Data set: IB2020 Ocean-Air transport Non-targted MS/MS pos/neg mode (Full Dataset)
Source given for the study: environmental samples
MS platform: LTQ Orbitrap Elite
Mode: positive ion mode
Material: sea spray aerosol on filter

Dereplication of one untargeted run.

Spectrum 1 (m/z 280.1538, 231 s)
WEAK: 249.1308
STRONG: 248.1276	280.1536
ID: The ion is C15H22NO4+.

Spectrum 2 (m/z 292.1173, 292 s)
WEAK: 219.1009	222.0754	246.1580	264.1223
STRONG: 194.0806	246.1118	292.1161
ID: The ion is C15H18NO5+.

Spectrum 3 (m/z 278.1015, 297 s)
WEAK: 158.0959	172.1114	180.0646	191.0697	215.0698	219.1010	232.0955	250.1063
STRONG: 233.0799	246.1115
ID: The ion is C14H16NO5+.

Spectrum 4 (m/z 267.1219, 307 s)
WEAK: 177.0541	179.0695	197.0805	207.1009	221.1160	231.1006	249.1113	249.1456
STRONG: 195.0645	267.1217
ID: C14H19O5+; most likely C14H18O5 as [M+H]+. No structure assigned.

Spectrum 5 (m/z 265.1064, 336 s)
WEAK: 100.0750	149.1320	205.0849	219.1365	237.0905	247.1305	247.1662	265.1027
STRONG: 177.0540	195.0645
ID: The ion is C14H17O5+.

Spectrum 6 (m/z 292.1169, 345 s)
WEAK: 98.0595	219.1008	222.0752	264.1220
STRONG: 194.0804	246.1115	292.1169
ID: The ion is C15H18NO5+.

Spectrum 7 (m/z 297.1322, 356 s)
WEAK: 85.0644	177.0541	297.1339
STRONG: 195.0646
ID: C15H21O6+; most likely C15H20O6 as [M+H]+. No structure assigned.

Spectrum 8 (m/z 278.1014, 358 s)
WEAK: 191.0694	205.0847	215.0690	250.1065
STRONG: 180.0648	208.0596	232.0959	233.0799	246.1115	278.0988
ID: The ion is C14H16NO5+.
